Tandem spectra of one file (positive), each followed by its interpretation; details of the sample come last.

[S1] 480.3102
55.0551	4
57.0344	4
57.0707	5	C4H9+
59.0613	8
67.0551	8	C5H7+
69.0706	16	C5H9+
71.0863	5	C5H11+
81.0707	10	C6H9+
83.0863	13	C6H11+
93.0706	5	C7H9+
95.0862	11	C7H11+
97.1018	8	C7H13+
107.0857	4	C8H11+
109.1015	5	C8H13+
111.1172	4
121.1013	6	C9H13+
135.1171	8	C10H15+
223.1302	3
255.1566	13
339.2897	100	C21H39O3+ loss of C2H8NO4P
340.2933	18
367.2794	4
-> Level 3: LPE 18:1 | C23H46NO7P | [M+H]+. Eluted at 238 s.

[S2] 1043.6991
86.0971	26	C5H12N+
104.1076	89	C5H14NO+
105.1109	3
125.0003	11	C2H6O4P+
184.0736	100
459.2481	8
504.3481	4
518.3215	6
522.3564	35
523.3615	7
1043.7036	29	precursor
-> Composition C52H105N2O14P2+; not identified further. Estimated probability 0.99. Eluted at 237 s.

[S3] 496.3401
60.0816	9	C3H10N+
71.0864	3
86.0971	34	C5H12N+
104.1075	81	C5H14NO+
125.0002	15	C2H6O4P+
147.0806	4	C10H11O+
184.0736	100
185.0774	4
478.3300	5	C24H49NO6P+ loss of H2O
496.3406	37	precursor
-> lysophosphatidylcholine; LPC 16:0; C24H50NO7P; [M+H]+. Eluted at 272 s.

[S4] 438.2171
57.0708	7	C4H9+
59.0612	11
60.0816	3
71.0864	12	C5H11+
85.1019	11	C6H13+
88.1127	8
89.0604	87
102.1283	100
133.0864	31
239.1493	19
315.1282	76
316.1312	14
359.1525	12	C19H29Cl2O2+ loss of C2H9NO2
421.1908	46	C21H35Cl2O4+ loss of NH3
421.3529	12
422.1942	12
-> Composition C21H38Cl2NO4+; not identified further. Estimated probability 0.91. Eluted at 256 s.

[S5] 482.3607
57.0708	14	C4H9+
60.0816	6	C3H10N+
71.0863	16	C5H11+
81.0706	5
83.0863	3
85.1018	11	C6H13+
86.0971	13	C5H12N+
88.1128	7
95.0863	7
97.1018	4
104.1076	100	C5H14NO+
105.1110	3
109.1017	4
111.0448	3
125.0000	10	C2H6O4P+
184.0735	20
341.3053	58
342.3090	11
482.3616	34	precursor
-> [M+H]+ of C24H52NO6P. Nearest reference: LPC O-16:0; the fit is partial. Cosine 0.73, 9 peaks. Eluted at 289 s.

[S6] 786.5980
59.0612	27
60.0814	4
86.0971	8	C5H12N+
88.1126	49	C5H14N+
91.9321	32
102.1283	32	C6H16N+
116.1437	40	C7H18N+
118.1230	36	C6H16NO+
132.1389	5	C7H18NO+
180.1852	5
184.0735	100
242.2559	4
786.5974	10	precursor
-> Fragments are those of a phosphatidylcholine. Mass fits PC 36:2, C44H84NO8P, as [M+H]+. Eluted at 257 s.

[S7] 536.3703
59.0612	12
60.0816	7	C3H10N+
69.0706	3	C5H9+
86.0971	39	C5H12N+
88.1127	5
104.1075	38	C5H14NO+
139.0156	26	C3H8O4P+
184.0731	9
198.0892	100	C6H17NO4P+
199.0928	4
339.2902	5	C21H39O3+ loss of C6H16NO4P
536.3719	61	precursor
-> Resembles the [M]+ spectrum of LPC 18:1 (m/z 522.3554); the precursor differs by +CH2. (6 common, 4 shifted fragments) That gives C27H55NO7P+. Most simply one more CH2 (methylated form or homolog), position undetermined. Treat the relationship as a lead only. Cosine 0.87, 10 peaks. Eluted at 254 s.

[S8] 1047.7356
86.0971	22	C5H12N+
104.1075	72	C5H14NO+
125.0001	11
184.0736	100
506.3614	6
524.3720	36
525.3755	6
1047.7360	31	precursor
-> Composition C52H109N2O14P2+; not identified further. Estimated probability 0.99. Eluted at 290 s.

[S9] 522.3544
60.0817	9	C3H10N+
86.0972	27	C5H12N+
104.1076	75	C5H14NO+
125.0003	13	C2H6O4P+
184.0737	100
185.0771	3
504.3463	6	C26H51NO6P+ loss of H2O
522.3566	41	precursor
-> lysophosphatidylcholine; LPC 18:1; C26H52NO7P; [M+H]+. Eluted at 263 s.

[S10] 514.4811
57.0708	84	C4H9+
59.0613	15
60.0815	5
71.0863	100	C5H11+
83.0498	14	C5H7O+
85.1019	67	C6H13+
86.0970	7
91.9317	6
97.1020	5	C7H13+
99.1174	4	C7H15+
101.0603	44	C5H9O2+
104.1074	6
111.0445	45	C6H7O2+
123.9047	4
125.0004	5
129.0551	55	C6H9O3+
147.0653	28	C6H11O4+
297.2441	30
309.9918	4
311.2583	16
315.2536	5	C18H35O4+ loss of C13H29N
497.4577	23	C31H61O4+ loss of NH3
-> Likely formula C31H60O4 ([M+NH4]+, ion C31H64NO4+). Estimated probability 0.99. Eluted at 248 s.
Candidates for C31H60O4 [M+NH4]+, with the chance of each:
1-O-dodecyl 6-O-tridecyl hexanedioate, CCCCCCCCCCCCCOC(=O)CCCCC(=O)OCCCCCCCCCCCC 11%
CC(C)CCCCCCCCCCOC(=O)CCCCC(=O)OCCCCCCCCCC(C)C (in silico) 4%
something else 85%

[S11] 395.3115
59.0613	100	C2H7N2+
89.0604	13	C4H9O2+
133.0861	5	C6H13O3+
195.1230	14	C8H19O5+
-> Composition C19H43N2O6+; not identified further. Another ion of the same compound would help confirm this. Estimated probability 0.94. Eluted at 269 s.

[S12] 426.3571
60.0816	10	C3H10N+
85.0291	100	C4H5O2+
426.3582	53	precursor
-> Composition C25H48NO4+; not identified further. Likely class: Fatty Acyls. Estimated probability 1.00. Eluted at 243 s.

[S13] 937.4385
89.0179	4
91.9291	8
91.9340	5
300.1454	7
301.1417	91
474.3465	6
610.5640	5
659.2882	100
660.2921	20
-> Unassigned. Eluted at 249 s.

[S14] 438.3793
57.0708	4
71.0862	5	C5H11+
85.1018	4	C6H13+
89.0603	100
90.0638	3
91.9323	6
102.1283	30
103.0395	11	C4H7O3+
133.0861	51
151.0968	4
177.1120	6
239.1489	72	C10H23O6+ loss of C13H29N
240.1529	7
253.1284	3
315.1283	24
316.1315	5
421.1920	15
421.3524	3
-> Composition C23H52NO6+; not identified further. Estimated probability 0.96. Eluted at 261 s.

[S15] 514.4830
57.0708	100	C4H9+
59.0612	15
71.0863	96	C5H11+
85.1019	68	C6H13+
86.0972	18
88.1129	7
91.9317	17
99.1175	15	C7H15+
101.0603	41	C5H9O2+
104.1074	7
107.0498	24	C7H7O+
111.0444	37	C6H7O2+
124.9999	12
129.0551	55	C6H9O3+
147.0651	36	C6H11O4+
149.0595	33
184.0738	8
205.1221	43
219.1739	23	C15H23O+
297.2414	23
311.2589	20
497.4565	17	C31H61O4+ loss of NH3
-> Composition C31H64NO4+; not identified further. Estimated probability 1.00. Eluted at 281 s.

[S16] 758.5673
86.0971	11	C5H12N+
88.1127	7	C5H14N+
125.0001	6	C2H6O4P+
184.0735	100
758.5697	10	precursor
-> PC 34:2, C42H80NO8P, [M+H]+; phosphatidylcholine by its class-specific fragments. Eluted at 257 s.

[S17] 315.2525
57.0708	6	C4H9+
67.0550	7	C5H7+
69.0707	21	C5H9+
81.0706	23	C6H9+
83.0498	6	C5H7O+
91.9306	4
93.0704	18	C7H9+
95.0861	10	C7H11+
97.0655	8	C6H9O+
97.1018	15	C7H13+
111.1173	11	C8H15+
121.1016	59	C9H13+ loss of C9H22O4
122.1047	4
139.1119	87	C9H15O+ loss of C9H20O3
140.1154	7
149.0963	11	C10H13O+ loss of C8H22O3
157.1224	9	C9H17O2+ loss of C9H18O2
167.1070	7	C10H15O2+ loss of C8H20O2
185.1171	14	C10H17O3+ loss of C8H18O
203.1281	100	C10H19O4+ loss of C8H16
204.1317	4
259.1904	48	C14H27O4+ loss of C4H8
-> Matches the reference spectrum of Dibutyl sebacate. Formula C18H34O4, ion [M+H]+, structure CCCCOC(=O)CCCCCCCCC(=O)OCCCC. Eluted at 268 s.

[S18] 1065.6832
86.0971	16	C5H12N+
104.1075	100	C5H14NO+
105.1112	3
146.9818	17
339.2896	6
485.2644	51
486.2673	8
544.3380	49
545.3419	5
1065.6857	36	precursor
-> Composition C52H104N2NaO14P2+; not identified further. Likely class: Glycerophospholipids. Estimated probability 0.99. Eluted at 239 s.

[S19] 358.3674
57.0708	2	C4H9+
70.0660	6
71.0863	3	C5H11+
85.1018	1	C6H13+
88.0764	12
102.0921	4
106.0868	7
340.3581	6	C22H46NO+ loss of H2O
358.3684	100	precursor
-> Composition C22H48NO2+; not identified further. Estimated probability 1.00. Eluted at 288 s.

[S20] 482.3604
59.0612	5
60.0816	6	C3H10N+
86.0971	19	C5H12N+
89.0603	24
104.1075	100	C5H14NO+
105.1107	4
125.0001	11	C2H6O4P+
133.0862	11
177.1121	3
184.0735	18
283.1754	18
315.1284	4
465.2188	4
482.3605	33	precursor
-> Tentative: LPC O-16:0 (C24H52NO6P, [M+H]+). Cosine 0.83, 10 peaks. Eluted at 259 s.

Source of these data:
Organism: Homo sapiens
Acquired on: Q-Exactive
Preparation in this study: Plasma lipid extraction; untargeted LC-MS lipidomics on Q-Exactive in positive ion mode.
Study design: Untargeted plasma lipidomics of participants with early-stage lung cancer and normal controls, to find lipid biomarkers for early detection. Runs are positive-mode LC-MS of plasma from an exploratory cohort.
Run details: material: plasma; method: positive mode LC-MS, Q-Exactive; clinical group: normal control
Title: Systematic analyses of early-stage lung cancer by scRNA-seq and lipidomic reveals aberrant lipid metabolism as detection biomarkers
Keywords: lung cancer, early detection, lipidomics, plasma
